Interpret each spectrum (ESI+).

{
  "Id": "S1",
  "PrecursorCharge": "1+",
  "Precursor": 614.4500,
  "data": [[57.0339, 61, "C3H5O+"], [59.0496, 999, "C3H7O+"], [73.0285, 72, "C3H5O2+"], [97.0651, 140, "C6H9O+"], [114.8898, 70], [115.0755, 878, "C6H11O2+"], [117.0912, 386, "C6H13O2+"], [138.1259, 70], [143.0163, 70], [175.1326, 145, "C9H19O3+"]]
}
Likely formula C30H60O11 ([M+NH4]+, ion C30H64NO11+). Confidence 0.95. RT = 4.7 min.
Candidates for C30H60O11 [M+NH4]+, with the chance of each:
CC(O)COC(C)COC(C)COC(C)COC(C)COC(C)COC(C)COC(C)COC(C)COCC1CO1 (in silico): 0.16
CC(CO)OCC(C)OCC(C)OCC(C)OCC(C)OCC(C)OCC(C)OCC(C)OCC(C)OCC1CO1 (in silico): 0.06
something else: 0.78

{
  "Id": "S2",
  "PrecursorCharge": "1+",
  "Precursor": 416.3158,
  "data": [[76.0395, 999, "C2H6NO2+"], [85.0648, 125, "C5H9O+"], [91.9275, 228], [95.0856, 90, "C7H11+"], [107.0858, 84, "C8H11+"], [149.1330, 83, "C11H17+"], [213.1647, 77, "C16H21+"], [323.2728, 261, "C24H35+ (C2H7NO3 lost)"], [341.2841, 259, "C24H37O+ (C2H5NO2 lost)"], [416.3160, 90, "precursor"]]
}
The ion is C26H42NO3+. Likely class: Steroids and steroid derivatives. Confidence 1.00. RT = 4.7 min

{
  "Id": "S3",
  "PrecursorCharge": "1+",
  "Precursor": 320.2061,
  "data": [[57.0704, 32], [67.0546, 78, "C5H7+"], [81.0700, 472, "C6H9+"], [95.0853, 16], [123.1168, 999, "C9H15+"], [124.1202, 55], [164.1518, 17], [179.1437, 65, "C12H19O+"], [183.1384, 79, "C11H19O2+"], [243.1590, 131, "C13H23O4+ (C2H7NO2 lost)"]]
}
Likely formula C15H26O6 ([M+NH4]+, ion C15H30NO6+). Confidence 0.99. RT = 4.7 min.
Candidates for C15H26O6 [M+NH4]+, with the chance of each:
2,2-bis(acetyloxymethyl)heptyl acetate, CCCCCC(COC(C)=O)(COC(C)=O)COC(C)=O: 0.32
(6,7-diacetyloxy-5-ethylheptyl) acetate, CCC(CCCCOC(C)=O)C(COC(C)=O)OC(C)=O: 0.04
CCCCCCC(OC(C)=O)C(COC(C)=O)OC(C)=O (in silico): 0.04
something else: 0.60

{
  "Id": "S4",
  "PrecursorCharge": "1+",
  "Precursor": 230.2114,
  "data": [[57.0703, 128, "C4H9+"], [62.0604, 95, "C2H8NO+"], [71.0858, 67, "C5H11+"], [72.0446, 129, "C3H6NO+"], [85.1012, 41, "C6H13+"], [184.2060, 121, "C12H26N+ (CH2O2 lost)"], [202.2165, 999, "C12H28NO+ (CO lost)"], [203.2198, 56], [212.2010, 371, "C13H26NO+ (H2O lost)"], [230.2115, 572, "precursor"]]
}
Likely formula C13H27NO2 ([M+H]+, ion C13H28NO2+). Confidence 0.96. RT = 4.8 min

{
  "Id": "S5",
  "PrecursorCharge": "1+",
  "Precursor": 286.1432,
  "data": [[86.0967, 28, "C5H12N+ (piece *N1CCCCC1)"], [112.0758, 64, "C6H10NO+ (piece *C(=O)N1CCCCC1)"], [115.0541, 36, "C9H7+"], [135.0440, 165, "C8H7O2+"], [143.0492, 44, "C10H7O+"], [171.0442, 49, "C11H7O2+"], [173.0598, 41, "C11H9O2+ (piece *C=CC=Cc1ccc2c(c1)OCO2)"], [201.0546, 999, "C12H9O3+ (piece *C(=O)C=CC=Cc1ccc2c(c1)OCO2)"], [202.0580, 55], [286.1433, 553, "precursor"]]
}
Level 2: Piperine | C17H19NO3 | [M+H]+ | O=C(C=CC=Cc1ccc2c(c1)OCO2)N1CCCCC1. RT = 4.8 min

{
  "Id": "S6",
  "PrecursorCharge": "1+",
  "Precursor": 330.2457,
  "data": [[69.0702, 351, "C5H9+"], [81.0700, 646, "C6H9+"], [83.0858, 290, "C6H11+"], [95.0855, 552, "C7H11+"], [97.1012, 251, "C7H13+"], [107.0856, 237, "C8H11+"], [109.1014, 301, "C8H13+"], [193.1950, 999, "C14H25+"], [217.1954, 332, "C16H25+"], [313.2196, 490, "C18H33O2S+ (NH3 lost)"]]
}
Level 4: C18H36NO2S+. RT = 4.9 min

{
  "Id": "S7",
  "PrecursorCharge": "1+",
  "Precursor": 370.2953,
  "data": [[60.0813, 120, "C3H10N+"], [85.0285, 999, "C4H5O2+"], [109.1014, 25], [121.1011, 34], [135.1166, 31], [144.1019, 28], [209.1896, 27], [268.2634, 101, "C17H34NO+"], [311.2202, 63], [370.2956, 488, "precursor"]]
}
CAR 14:1, C21H39NO4, [M+H]+; acylcarnitine by its class-specific fragments. RT = 4.9 min

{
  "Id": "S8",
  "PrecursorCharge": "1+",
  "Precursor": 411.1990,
  "data": [[79.0544, 43, "C6H7+"], [81.0702, 105, "C6H9+"], [93.0699, 171, "C7H9+"], [107.0855, 240, "C8H11+"], [121.1014, 105, "C9H13+"], [149.1325, 427, "C11H17+"], [291.1564, 212, "C15H24NaO4+"], [351.1779, 611, "C17H28NaO6+ (C2H4O2 lost)"], [352.1817, 46], [411.1985, 999, "precursor"]]
}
Likely formula C19H32O8 ([M+Na]+, ion C19H32NaO8+). Likely class: Carboxylic acids and derivatives. Confidence 0.98. RT = 4.9 min

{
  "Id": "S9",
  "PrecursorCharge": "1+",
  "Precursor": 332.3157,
  "data": [[57.0704, 262, "C4H9+"], [58.0657, 82, "C3H8N+"], [71.0858, 208, "C5H11+"], [74.0603, 113, "C3H8NO+"], [85.1012, 71, "C6H13+"], [88.0756, 156, "C4H10NO+"], [122.0812, 260, "C4H12NO3+"], [135.1171, 76, "C10H15+"], [284.2940, 78, "C18H38NO+ (CH4O2 lost)"], [332.3159, 999, "precursor"]]
}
The ion is C19H42NO3+. Likely class: Organonitrogen compounds. Confidence 0.95. RT = 4.9 min.
Candidates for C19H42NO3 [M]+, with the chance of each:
CCCCCCCCCCCCCCC[N+](O)(CCO)CCO (in silico): 0.15
something else: 0.85

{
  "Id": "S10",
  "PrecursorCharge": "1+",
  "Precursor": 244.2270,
  "data": [[57.0705, 66, "C4H9+"], [62.0605, 157, "C2H8NO+"], [72.0447, 53, "C3H6NO+"], [87.0439, 77, "C4H7O2+"], [184.1700, 227, "C11H22NO+ (C3H8O lost)"], [184.2058, 128, "C12H26N+ (C2H4O2 lost)"], [202.2166, 999, "C12H28NO+ (C2H2O lost)"], [203.2200, 49], [226.2170, 127, "C14H28NO+ (H2O lost)"], [244.2273, 303, "precursor"]]
}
Likely formula C14H29NO2 ([M+H]+, ion C14H30NO2+). Likely class: Carboxylic acids and derivatives. Confidence 0.98. RT = 4.9 min.
Candidates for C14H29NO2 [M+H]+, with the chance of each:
CCCCCCCCCCN(CCO)C(C)=O (in silico): 0.21
something else: 0.79

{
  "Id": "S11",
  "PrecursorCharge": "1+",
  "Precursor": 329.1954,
  "data": [[69.0701, 77, "C5H9+"], [79.0545, 402, "C6H7+"], [81.0700, 173, "C6H9+"], [83.0859, 60, "C6H11+"], [93.0699, 544, "C7H9+"], [95.0858, 75, "C7H11+"], [107.0856, 699, "C8H11+"], [121.1012, 315, "C9H13+"], [149.1326, 999, "C11H17+"], [150.1366, 62]]
}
The ion is C17H29O6+. Confidence 0.97. RT = 4.9 min

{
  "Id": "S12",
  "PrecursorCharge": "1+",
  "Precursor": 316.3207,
  "data": [[57.0704, 52, "C4H9+"], [70.0655, 52], [71.0859, 38, "C5H11+"], [85.1011, 35, "C6H13+"], [88.0757, 165], [106.0863, 269], [132.1488, 7], [149.1264, 6], [255.1244, 6], [316.3207, 999, "precursor"]]
}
The ion is C19H42NO2+. Confidence 1.00. RT = 4.9 min

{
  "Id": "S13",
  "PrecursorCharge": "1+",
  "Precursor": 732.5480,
  "data": [[57.0340, 107, "C3H5O+"], [59.0496, 999, "C3H7O+"], [99.0807, 17], [115.0753, 61, "C6H11O2+"], [117.0911, 357, "C6H13O2+"], [175.1331, 149, "C9H19O3+"], [220.8567, 16], [233.1757, 23], [447.3506, 34], [473.2751, 19]]
}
C36H74O13, seen as [M+NH4]+; assigned to PPG (12), CC(O)COC(C)COC(C)COC(C)COC(C)COC(C)COC(C)COC(C)COC(C)COC(C)COC(C)COC(C)CO. Likely class: Organooxygen compounds. Confidence 0.95. RT = 4.9 min.
Candidates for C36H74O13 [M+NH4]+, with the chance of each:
PPG (12), CC(O)COC(C)COC(C)COC(C)COC(C)COC(C)COC(C)COC(C)COC(C)COC(C)COC(C)COC(C)CO: 0.95
something else: 0.05

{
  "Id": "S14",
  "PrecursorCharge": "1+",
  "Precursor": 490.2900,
  "data": [[86.0966, 116, "C5H12N+"], [104.1070, 999, "C5H14NO+"], [122.0255, 51], [134.1295, 51], [146.9819, 379, "C2H5NaO4P+"], [184.0733, 68], [285.2427, 237, "C17H33O3+"], [431.2181, 486, "C19H37NaO7P+ (C3H9N lost)"], [445.9324, 59], [490.2897, 97, "precursor"]]
}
[M+Na]+ of LPC 14:0, C22H46NO7P; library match, given at the level the spectrum supports. The spectrum gives chain length, not branching or attachment site. RT = 5.0 min

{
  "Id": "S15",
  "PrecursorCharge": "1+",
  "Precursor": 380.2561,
  "data": [[67.0546, 18, "C5H7+"], [81.0700, 18, "C6H9+"], [82.0653, 180, "C5H8N+"], [91.9266, 31], [93.0700, 51, "C7H9+"], [96.0805, 20, "C6H10N+"], [107.0855, 31, "C8H11+"], [264.2683, 999], [265.2721, 116], [353.1470, 18]]
}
[M+H]+ of SPBP 18:1;O2, C18H38NO5P; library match, given at the level the spectrum supports. RT = 5.0 min

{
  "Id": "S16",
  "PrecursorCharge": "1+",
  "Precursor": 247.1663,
  "data": [[56.9652, 19], [107.0853, 54, "C8H11+"], [124.0870, 999, "C6H10N3+"], [125.0904, 23], [135.0804, 148], [148.0867, 41, "C8H10N3+ (C4H9N3 lost)"], [165.1135, 20], [169.0514, 120], [178.0570, 51], [247.1656, 19, "precursor"]]
}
The ion is C12H19N6+. Confidence 1.00. RT = 5.0 min

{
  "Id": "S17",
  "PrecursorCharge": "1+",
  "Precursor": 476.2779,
  "data": [[62.0605, 458, "C2H8NO+"], [67.0546, 136, "C5H7+"], [81.0698, 135, "C6H9+"], [95.0854, 205, "C7H11+"], [119.0855, 999, "C9H11+"], [121.1011, 87, "C9H13+"], [135.0805, 302, "C9H11O+"], [147.1164, 103, "C11H15+"], [261.2198, 86], [335.2582, 969, "C21H35O3+"]]
}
Fragments are those of a lysophosphatidylethanolamine. Mass fits LPE 18:3, C23H42NO7P, as [M+H]+. RT = 5.0 min

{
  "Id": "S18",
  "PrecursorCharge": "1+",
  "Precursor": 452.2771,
  "data": [[62.0605, 233, "C2H8NO+"], [69.0704, 80, "C5H9+"], [81.0699, 45, "C6H9+"], [83.0856, 41, "C6H11+"], [95.0857, 86, "C7H11+"], [121.1015, 45, "C9H13+"], [155.0105, 65, "C3H8O5P+"], [280.2633, 82, "C18H34NO+"], [311.2577, 999, "C19H35O3+"], [312.2605, 87]]
}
LPE 16:1, C21H42NO7P, [M+H]+; lysophosphatidylethanolamine by its class-specific fragments. RT = 5.1 min

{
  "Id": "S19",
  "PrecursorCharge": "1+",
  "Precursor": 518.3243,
  "data": [[60.0812, 11], [86.0965, 143, "C5H12N+"], [104.1070, 171, "C5H14NO+"], [124.9998, 63, "C2H6O4P+"], [184.0734, 999, "C5H15NO4P+"], [185.0770, 27], [518.3185, 15, "precursor"]]
}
Fragments are those of a lysophosphatidylcholine. Mass fits LPC 18:3, C26H48NO7P, as [M+H]+. RT = 5.1 min

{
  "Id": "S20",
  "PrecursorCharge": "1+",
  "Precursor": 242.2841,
  "data": [[57.0703, 237, "C4H9+"], [71.0860, 160, "C5H11+"], [81.0700, 34], [85.1014, 66, "C6H13+"], [91.9280, 39], [109.1014, 31], [159.9695, 48], [200.2013, 158], [201.2050, 38], [242.2841, 999, "precursor"]]
}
The ion is C16H36N+. Confidence 1.00. RT = 5.1 min

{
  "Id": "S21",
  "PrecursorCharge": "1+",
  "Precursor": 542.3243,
  "data": [[60.0811, 31], [86.0965, 134, "C5H12N+"], [104.1070, 166, "C5H14NO+"], [125.0001, 71, "C2H6O4P+"], [184.0735, 999, "C5H15NO4P+"], [185.0769, 14], [542.3284, 11, "precursor"]]
}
Fragments are those of a lysophosphatidylcholine. Mass fits LPC 20:5, C28H48NO7P, as [M+H]+. RT = 5.1 min

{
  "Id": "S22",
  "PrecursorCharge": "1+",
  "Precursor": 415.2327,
  "data": [[69.0702, 133, "C5H9+"], [81.0699, 122, "C6H9+"], [91.0539, 147, "C7H7+"], [95.0856, 114, "C7H11+"], [105.0696, 197, "C8H9+"], [107.0852, 83, "C8H11+"], [119.0856, 812, "C9H11+"], [133.1014, 287, "C10H13+"], [147.1168, 119, "C11H15+"], [175.1481, 999, "C13H19+"]]
}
The ion is C21H35O8+. Confidence 0.92. RT = 5.2 min

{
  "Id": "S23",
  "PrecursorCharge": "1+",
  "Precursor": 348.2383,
  "data": [[67.0547, 91, "C5H7+"], [81.0701, 325, "C6H9+"], [95.0856, 999, "C7H11+"], [109.1012, 248, "C8H13+"], [151.1483, 480, "C11H19+"], [174.0726, 74], [196.0863, 85], [199.1696, 130, "C12H23O2+"], [211.1698, 59, "C13H23O2+"], [218.0995, 68]]
}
Likely formula C17H30O6 ([M+NH4]+, ion C17H34NO6+). Confidence 0.98. RT = 5.2 min.
Candidates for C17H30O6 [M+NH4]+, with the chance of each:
(3,7-diacetyloxy-2,8-dimethylnonan-5-yl) acetate, CC(=O)OC(CC(OC(C)=O)C(C)C)CC(OC(C)=O)C(C)C: 0.11
2,2-bis(acetyloxymethyl)nonyl acetate, CCCCCCCC(COC(C)=O)(COC(C)=O)COC(C)=O: 0.04
something else: 0.85

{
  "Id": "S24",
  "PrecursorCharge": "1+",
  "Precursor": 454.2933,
  "data": [[57.0704, 187, "C4H9+"], [71.0859, 149, "C5H11+"], [81.0701, 68, "C6H9+"], [85.1012, 108, "C6H13+"], [95.0857, 97, "C7H11+"], [109.1014, 67, "C8H13+"], [171.1381, 61, "C10H19O2+"], [199.1696, 109, "C12H23O2+"], [313.2734, 999, "C19H37O3+"], [314.2766, 95]]
}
Level 3: LPE 16:0 | C21H44NO7P | [M+H]+. RT = 5.3 min

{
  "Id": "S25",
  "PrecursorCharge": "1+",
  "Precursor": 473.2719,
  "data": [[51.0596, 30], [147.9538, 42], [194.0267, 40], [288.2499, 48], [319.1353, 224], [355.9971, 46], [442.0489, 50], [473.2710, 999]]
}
Unassigned. RT = 5.3 min

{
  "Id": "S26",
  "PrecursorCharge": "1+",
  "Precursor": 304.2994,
  "data": [[54.0022, 24], [58.0656, 255, "C3H8N+"], [86.0966, 49, "C5H12N+"], [91.0543, 535, "C7H7+"], [100.9142, 26], [104.1070, 58], [165.8578, 30], [184.0732, 37], [212.2377, 355, "C14H30N+ (C7H8 lost)"], [304.3005, 999, "precursor"]]
}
[M]+ of C21H38N: Benzododecinium, CCCCCCCCCCCC[N+](C)(C)Cc1ccccc1, or an isomer much like it. Confidence 0.95. RT = 5.3 min.
Candidates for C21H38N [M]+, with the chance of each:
Benzododecinium, CCCCCCCCCCCC[N+](C)(C)Cc1ccccc1: 0.95
something else: 0.05

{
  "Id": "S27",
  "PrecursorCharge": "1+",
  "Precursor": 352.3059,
  "data": [[57.0705, 176, "C4H9+"], [71.0859, 184, "C5H11+"], [85.1014, 229, "C6H13+"], [89.0599, 999], [107.0703, 73, "C4H11O3+"], [133.0861, 498], [151.0965, 96, "C6H15O4+"], [177.1123, 100], [195.1230, 768, "C8H19O5+"], [335.2793, 95, "C18H39O5+ (NH3 lost)"]]
}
Likely formula C18H38O5 ([M+NH4]+, ion C18H42NO5+). Confidence 0.96. RT = 5.3 min.
Candidates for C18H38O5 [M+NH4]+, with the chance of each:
2-[2-[2-(2-decoxyethoxy)ethoxy]ethoxy]ethanol, CCCCCCCCCCOCCOCCOCCOCCO: 0.37
2-[2-[2-[2-(8-methylnonoxy)ethoxy]ethoxy]ethoxy]ethanol, CC(C)CCCCCCCOCCOCCOCCOCCO: 0.05
something else: 0.58

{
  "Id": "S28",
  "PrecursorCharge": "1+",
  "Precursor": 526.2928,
  "data": [[62.0605, 818, "C2H8NO+"], [67.0547, 351, "C5H7+"], [79.0545, 358, "C6H7+"], [91.0543, 328, "C7H7+"], [93.0700, 351, "C7H9+"], [95.0857, 241, "C7H11+"], [104.1071, 660, "C5H14NO+"], [105.0700, 290, "C8H9+"], [131.0857, 242, "C10H11+"], [385.2746, 999, "C25H37O3+"]]
}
The ion is C27H45NO7P+. Confidence 1.00. RT = 5.3 min

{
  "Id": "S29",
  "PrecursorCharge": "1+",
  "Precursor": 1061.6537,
  "data": [[86.0965, 174, "C5H12N+"], [104.1071, 999, "C5H14NO+"], [105.1105, 22], [146.9818, 173, "C2H5NaO4P+"], [337.2742, 31], [483.2487, 250], [484.2526, 20], [518.3212, 16], [542.3222, 173], [543.3246, 20]]
}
The ion is C52H100N2NaO14P2+. Confidence 0.91. RT = 5.3 min

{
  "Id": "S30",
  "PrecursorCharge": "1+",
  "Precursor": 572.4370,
  "data": [[57.0703, 131, "C4H9+"], [71.0858, 201, "C5H11+"], [73.0652, 53, "C4H9O+"], [85.1013, 225, "C6H13+"], [87.0441, 74, "C4H7O2+"], [89.0598, 999, "C4H9O2+"], [104.1070, 166], [133.0860, 549, "C6H13O3+"], [177.1124, 145, "C8H17O4+"], [184.0735, 114, "C9H12O4+•"]]
}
The ion is C28H62NO10+. Likely class: Organooxygen compounds. Confidence 1.00. RT = 5.4 min

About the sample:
Organism or sample type: Homo sapiens
Acquired on: Q Exactive
Study design: Evaluation dataset for a computational Kendrick mass filter that removes oligomer (polymer) ions from mass spectra. Runs include plasma reference material, plasma spiked with polyethylene glycol or swab extract, and the polymer and swab extract alone.
Preparation in this study: DDA LC-MS/MS on Q Exactive; plasma (NIST SRM 1950) alone or spiked with PEG or swab extract.
Material: plasma (NIST SRM 1950)
Method: DDA, Q Exactive
Treatment: spiked with swab extract
Title: KendrickMassFilter EvaluationDataset PUBLIC
Accession: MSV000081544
